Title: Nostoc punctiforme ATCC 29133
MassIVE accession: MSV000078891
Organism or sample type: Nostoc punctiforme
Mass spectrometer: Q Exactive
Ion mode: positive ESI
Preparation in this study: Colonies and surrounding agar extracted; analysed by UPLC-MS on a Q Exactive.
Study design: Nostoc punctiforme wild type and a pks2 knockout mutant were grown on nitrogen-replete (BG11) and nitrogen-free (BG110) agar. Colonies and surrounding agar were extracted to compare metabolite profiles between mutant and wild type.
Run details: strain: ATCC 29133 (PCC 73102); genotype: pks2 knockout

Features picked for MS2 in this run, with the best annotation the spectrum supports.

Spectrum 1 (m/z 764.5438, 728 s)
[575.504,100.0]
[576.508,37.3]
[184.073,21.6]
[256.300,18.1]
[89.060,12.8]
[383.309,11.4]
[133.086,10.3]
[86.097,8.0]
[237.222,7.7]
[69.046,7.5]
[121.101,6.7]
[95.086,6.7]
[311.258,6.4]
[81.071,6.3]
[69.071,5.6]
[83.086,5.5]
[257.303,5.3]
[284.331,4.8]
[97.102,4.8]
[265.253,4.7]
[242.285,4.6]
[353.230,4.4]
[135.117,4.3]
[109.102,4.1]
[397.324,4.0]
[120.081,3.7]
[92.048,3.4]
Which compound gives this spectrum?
Precursor ion composition C40H79NO10P+; no structure assigned.
Peaks: 575.504 = C37H67O4+; 311.258 = C19H35O3+; 284.331 = C19H42N+; 265.253 = C18H33O+; 256.300 = C17H38N+; 242.285 = C16H36N+; 237.222 = C16H29O+; 184.073 = C5H15NO4P+; 135.117 = C10H15+; 121.101 = C9H13+; 109.102 = C8H13+; 97.102 = C7H13+; 95.086 = C7H11+; 86.097 = C5H12N+; 83.086 = C6H11+; 81.071 = C6H9+; 69.071 = C5H9+

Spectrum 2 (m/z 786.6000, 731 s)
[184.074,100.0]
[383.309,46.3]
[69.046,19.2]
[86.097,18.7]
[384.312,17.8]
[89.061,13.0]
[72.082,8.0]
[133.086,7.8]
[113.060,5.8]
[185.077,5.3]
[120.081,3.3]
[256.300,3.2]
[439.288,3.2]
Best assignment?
[M+H]+ of PC 36:2, C44H84NO8P (rule-based lipid annotation).
Peaks: 184.074 = C5H15NO4P+; 113.060 = C6H9O2+; 86.097 = C5H12N+; 72.082 = C4H10N+

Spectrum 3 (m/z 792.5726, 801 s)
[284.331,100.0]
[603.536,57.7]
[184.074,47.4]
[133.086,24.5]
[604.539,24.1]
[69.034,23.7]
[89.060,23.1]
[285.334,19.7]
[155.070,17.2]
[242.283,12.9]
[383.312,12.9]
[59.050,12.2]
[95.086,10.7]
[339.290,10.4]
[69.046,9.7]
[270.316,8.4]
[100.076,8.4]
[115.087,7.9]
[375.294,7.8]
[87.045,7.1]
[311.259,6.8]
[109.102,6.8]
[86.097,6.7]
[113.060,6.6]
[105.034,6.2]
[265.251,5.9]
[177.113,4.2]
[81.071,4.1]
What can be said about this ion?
Precursor ion composition C42H83NO10P+; no structure assigned.
Peaks: 603.536 = C39H71O4+; 339.290 = C21H39O3+; 311.259 = C19H35O3+; 284.331 = C19H42N+; 270.316 = C18H40N+; 184.074 = C5H15NO4P+; 155.070 = C8H11O3+; 113.060 = C6H9O2+; 109.102 = C8H13+; 105.034 = C7H5O+; 100.076 = C5H10NO+; 95.086 = C7H11+; 87.045 = C4H7O2+; 86.097 = C5H12N+; 81.071 = C6H9+; 69.034 = C4H5O+; 59.050 = C3H7O+

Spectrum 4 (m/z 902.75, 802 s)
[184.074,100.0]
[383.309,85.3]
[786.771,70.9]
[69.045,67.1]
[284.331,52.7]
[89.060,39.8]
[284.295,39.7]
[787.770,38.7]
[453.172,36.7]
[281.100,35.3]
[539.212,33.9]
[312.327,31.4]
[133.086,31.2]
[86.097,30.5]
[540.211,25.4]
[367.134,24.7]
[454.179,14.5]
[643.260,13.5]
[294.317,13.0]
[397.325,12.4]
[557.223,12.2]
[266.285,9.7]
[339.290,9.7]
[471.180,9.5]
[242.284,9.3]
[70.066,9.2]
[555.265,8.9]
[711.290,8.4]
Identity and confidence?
[M+H]+ of PC 44:0, C52H104NO8P (rule-based lipid annotation).
Peaks: 787.770 = C49H104O4P+; 339.290 = C21H39O3+; 312.327 = C20H42NO+; 294.317 = C20H40N+; 284.331 = C19H42N+; 284.295 = C18H38NO+; 266.285 = C18H36N+; 242.284 = C16H36N+; 184.074 = C5H15NO4P+; 86.097 = C5H12N+; 70.066 = C4H8N+

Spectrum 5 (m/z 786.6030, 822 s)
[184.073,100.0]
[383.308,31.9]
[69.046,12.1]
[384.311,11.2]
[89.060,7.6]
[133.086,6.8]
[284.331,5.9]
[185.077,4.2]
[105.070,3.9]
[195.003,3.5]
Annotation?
Lipid: PC 36:2 (C44H84NO8P, [M+H]+).
Peaks: 284.331 = C19H42N+; 184.073 = C5H15NO4P+

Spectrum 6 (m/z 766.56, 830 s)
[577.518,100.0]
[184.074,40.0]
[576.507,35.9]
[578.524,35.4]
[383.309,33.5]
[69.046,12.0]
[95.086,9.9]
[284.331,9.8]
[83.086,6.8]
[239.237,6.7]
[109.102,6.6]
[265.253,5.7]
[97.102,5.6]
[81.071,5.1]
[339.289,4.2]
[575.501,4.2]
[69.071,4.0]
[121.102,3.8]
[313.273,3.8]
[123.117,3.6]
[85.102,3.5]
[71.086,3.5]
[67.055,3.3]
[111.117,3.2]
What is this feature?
The ion is best explained as C40H81NO10P+.
Peaks: 577.518 = C37H69O4+; 339.289 = C21H39O3+; 284.331 = C19H42N+; 265.253 = C18H33O+; 239.237 = C16H31O+; 184.074 = C5H15NO4P+; 109.102 = C8H13+; 97.102 = C7H13+; 95.086 = C7H11+; 83.086 = C6H11+; 81.071 = C6H9+

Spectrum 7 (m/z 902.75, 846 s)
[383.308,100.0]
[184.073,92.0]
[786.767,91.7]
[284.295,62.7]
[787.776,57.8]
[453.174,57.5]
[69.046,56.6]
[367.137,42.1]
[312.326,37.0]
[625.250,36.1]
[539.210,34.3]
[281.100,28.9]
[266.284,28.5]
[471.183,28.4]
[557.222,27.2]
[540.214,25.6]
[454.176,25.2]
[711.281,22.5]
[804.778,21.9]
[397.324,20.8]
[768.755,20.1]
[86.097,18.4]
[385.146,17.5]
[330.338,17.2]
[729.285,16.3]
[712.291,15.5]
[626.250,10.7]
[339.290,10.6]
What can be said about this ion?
phosphatidylcholine; PC 44:0; C52H104NO8P; [M+H]+. Only the total of carbons and double bonds is known.
Peaks: 339.290 = C21H39O3+; 330.338 = C20H44NO2+; 312.326 = C20H42NO+; 284.295 = C18H38NO+; 266.284 = C18H36N+; 184.073 = C5H15NO4P+; 86.097 = C5H12N+

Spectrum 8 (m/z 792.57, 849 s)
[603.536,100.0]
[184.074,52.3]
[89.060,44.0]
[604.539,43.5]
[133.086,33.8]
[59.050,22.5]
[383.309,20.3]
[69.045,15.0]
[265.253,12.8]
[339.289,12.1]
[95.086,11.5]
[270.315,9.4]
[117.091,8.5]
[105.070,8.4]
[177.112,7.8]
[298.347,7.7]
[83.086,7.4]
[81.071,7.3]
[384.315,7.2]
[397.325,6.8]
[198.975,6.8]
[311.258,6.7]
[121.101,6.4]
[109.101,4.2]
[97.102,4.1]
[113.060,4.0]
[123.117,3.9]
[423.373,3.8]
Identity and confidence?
Level 4: C42H83NO10P+.
Peaks: 603.536 = C39H71O4+; 339.289 = C21H39O3+; 311.258 = C19H35O3+; 298.347 = C20H44N+; 270.315 = C18H40N+; 265.253 = C18H33O+; 184.074 = C5H15NO4P+; 121.101 = C9H13+; 117.091 = C6H13O2+; 113.060 = C6H9O2+; 109.101 = C8H13+; 105.070 = C8H9+; 97.102 = C7H13+; 95.086 = C7H11+; 83.086 = C6H11+; 81.071 = C6H9+; 59.050 = C3H7O+

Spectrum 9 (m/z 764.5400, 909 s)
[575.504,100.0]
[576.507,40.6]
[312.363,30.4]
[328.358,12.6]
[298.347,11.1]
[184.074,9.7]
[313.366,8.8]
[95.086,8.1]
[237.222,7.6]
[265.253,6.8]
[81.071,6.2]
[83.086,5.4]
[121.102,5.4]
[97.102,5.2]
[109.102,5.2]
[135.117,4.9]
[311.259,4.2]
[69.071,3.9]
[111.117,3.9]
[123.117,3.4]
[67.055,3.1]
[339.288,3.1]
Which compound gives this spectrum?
Level 4: C40H79NO10P+.
Peaks: 575.504 = C37H67O4+; 328.358 = C21H46NO+; 312.363 = C21H46N+; 311.259 = C19H35O3+; 298.347 = C20H44N+; 265.253 = C18H33O+; 237.222 = C16H29O+; 184.074 = C5H15NO4P+; 135.117 = C10H15+; 121.102 = C9H13+; 109.102 = C8H13+; 97.102 = C7H13+; 95.086 = C7H11+; 83.086 = C6H11+; 81.071 = C6H9+

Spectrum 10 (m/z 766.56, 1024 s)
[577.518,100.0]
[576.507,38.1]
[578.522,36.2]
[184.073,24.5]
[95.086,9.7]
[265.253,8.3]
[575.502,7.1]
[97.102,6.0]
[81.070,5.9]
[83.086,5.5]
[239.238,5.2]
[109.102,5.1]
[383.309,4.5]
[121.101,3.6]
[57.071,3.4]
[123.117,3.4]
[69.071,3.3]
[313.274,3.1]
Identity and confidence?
Precursor ion composition C40H81NO10P+; no structure assigned.
Peaks: 577.518 = C37H69O4+; 575.502 = C37H67O4+; 265.253 = C18H33O+; 239.238 = C16H31O+; 184.073 = C5H15NO4P+; 109.102 = C8H13+; 97.102 = C7H13+; 95.086 = C7H11+; 83.086 = C6H11+; 81.070 = C6H9+

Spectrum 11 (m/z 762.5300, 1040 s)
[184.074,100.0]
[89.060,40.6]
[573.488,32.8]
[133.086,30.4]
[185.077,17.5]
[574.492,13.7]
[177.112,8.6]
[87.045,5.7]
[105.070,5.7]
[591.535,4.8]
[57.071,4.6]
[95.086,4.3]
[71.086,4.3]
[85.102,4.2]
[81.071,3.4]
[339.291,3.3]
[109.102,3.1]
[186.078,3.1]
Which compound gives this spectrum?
The ion is best explained as C40H77NO10P+.
Peaks: 591.535 = C38H71O4+; 573.488 = C37H65O4+; 184.074 = C5H15NO4P+; 105.070 = C8H9+; 95.086 = C7H11+; 87.045 = C4H7O2+; 85.102 = C6H13+; 71.086 = C5H11+; 57.071 = C4H9+

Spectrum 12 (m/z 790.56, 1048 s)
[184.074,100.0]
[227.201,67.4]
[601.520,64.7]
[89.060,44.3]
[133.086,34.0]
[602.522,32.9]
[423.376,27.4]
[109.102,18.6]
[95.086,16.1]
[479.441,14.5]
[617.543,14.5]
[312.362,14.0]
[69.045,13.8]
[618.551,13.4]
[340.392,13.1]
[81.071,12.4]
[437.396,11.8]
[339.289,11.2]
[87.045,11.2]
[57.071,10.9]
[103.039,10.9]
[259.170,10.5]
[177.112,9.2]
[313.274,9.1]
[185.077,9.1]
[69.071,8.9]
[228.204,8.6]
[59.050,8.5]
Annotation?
The ion is best explained as C42H81NO10P+.
Peaks: 601.520 = C39H69O4+; 339.289 = C21H39O3+; 313.274 = C19H37O3+; 312.362 = C21H46N+; 259.170 = C17H23O2+; 227.201 = C14H27O2+; 184.074 = C5H15NO4P+; 109.102 = C8H13+; 103.039 = C4H7O3+; 95.086 = C7H11+; 87.045 = C4H7O2+; 81.071 = C6H9+; 69.071 = C5H9+; 59.050 = C3H7O+; 57.071 = C4H9+

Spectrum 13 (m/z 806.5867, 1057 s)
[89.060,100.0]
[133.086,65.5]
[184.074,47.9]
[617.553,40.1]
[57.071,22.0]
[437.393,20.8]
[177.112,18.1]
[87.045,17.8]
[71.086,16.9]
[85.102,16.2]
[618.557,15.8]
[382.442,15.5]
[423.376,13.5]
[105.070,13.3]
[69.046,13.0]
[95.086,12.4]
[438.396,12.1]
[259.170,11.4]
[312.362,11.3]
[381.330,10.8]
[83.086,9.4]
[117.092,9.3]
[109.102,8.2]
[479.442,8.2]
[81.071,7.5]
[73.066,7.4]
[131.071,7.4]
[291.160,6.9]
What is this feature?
Precursor ion composition C43H85NO10P+; no structure assigned.
Peaks: 617.553 = C40H73O4+; 438.396 = C27H52NO3+; 382.442 = C26H56N+; 291.160 = C17H23O4+; 259.170 = C17H23O2+; 184.074 = C5H15NO4P+; 131.071 = C6H11O3+; 117.092 = C6H13O2+; 109.102 = C8H13+; 105.070 = C8H9+; 95.086 = C7H11+; 87.045 = C4H7O2+; 85.102 = C6H13+; 83.086 = C6H11+; 81.071 = C6H9+; 73.066 = C4H9O+; 71.086 = C5H11+; 57.071 = C4H9+

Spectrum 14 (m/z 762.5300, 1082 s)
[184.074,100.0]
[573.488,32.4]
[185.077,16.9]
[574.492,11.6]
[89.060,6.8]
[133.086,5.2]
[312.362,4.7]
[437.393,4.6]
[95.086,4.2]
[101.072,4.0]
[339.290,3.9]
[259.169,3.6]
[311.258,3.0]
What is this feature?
Precursor ion composition C40H77NO10P+; no structure assigned.
Peaks: 573.488 = C37H65O4+; 184.074 = C5H15NO4P+; 95.086 = C7H11+

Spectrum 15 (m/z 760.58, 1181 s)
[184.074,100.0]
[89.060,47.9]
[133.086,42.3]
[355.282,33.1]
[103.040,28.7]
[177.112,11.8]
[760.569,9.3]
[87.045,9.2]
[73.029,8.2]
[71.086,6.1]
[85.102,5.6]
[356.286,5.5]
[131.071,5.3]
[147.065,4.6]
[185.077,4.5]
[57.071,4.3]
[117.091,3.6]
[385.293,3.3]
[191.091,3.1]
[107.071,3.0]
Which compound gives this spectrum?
PC 34:1, C42H82NO8P, [M+H]+; phosphatidylcholine by its class-specific fragments.
Peaks: 184.074 = C5H15NO4P+; 147.065 = C6H11O4+; 131.071 = C6H11O3+; 103.040 = C4H7O3+; 87.045 = C4H7O2+; 85.102 = C6H13+; 73.029 = C3H5O2+; 71.086 = C5H11+; 57.071 = C4H9+

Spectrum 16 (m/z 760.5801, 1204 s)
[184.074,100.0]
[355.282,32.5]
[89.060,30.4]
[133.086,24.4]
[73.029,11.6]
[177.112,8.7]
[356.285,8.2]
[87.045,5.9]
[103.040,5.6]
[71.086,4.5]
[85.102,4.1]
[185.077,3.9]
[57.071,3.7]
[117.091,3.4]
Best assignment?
Lipid: PC 34:1 (C42H82NO8P, [M+H]+).
Peaks: 184.074 = C5H15NO4P+; 103.040 = C4H7O3+; 87.045 = C4H7O2+; 85.102 = C6H13+; 73.029 = C3H5O2+; 71.086 = C5H11+

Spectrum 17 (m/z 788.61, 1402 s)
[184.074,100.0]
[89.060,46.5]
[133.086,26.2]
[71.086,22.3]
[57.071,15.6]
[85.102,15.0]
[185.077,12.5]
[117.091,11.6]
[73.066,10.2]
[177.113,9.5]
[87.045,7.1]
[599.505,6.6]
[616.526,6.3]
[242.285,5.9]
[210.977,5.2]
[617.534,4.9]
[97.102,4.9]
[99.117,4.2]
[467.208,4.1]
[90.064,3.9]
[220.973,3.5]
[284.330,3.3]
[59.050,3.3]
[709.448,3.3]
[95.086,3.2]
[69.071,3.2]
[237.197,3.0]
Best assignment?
Fragments are those of a phosphatidylcholine. Mass fits PC 36:1, C44H86NO8P, as [M+H]+.
Peaks: 242.285 = C16H36N+; 184.074 = C5H15NO4P+; 117.091 = C6H13O2+; 99.117 = C7H15+; 97.102 = C7H13+; 87.045 = C4H7O2+; 85.102 = C6H13+; 73.066 = C4H9O+; 71.086 = C5H11+; 57.071 = C4H9+
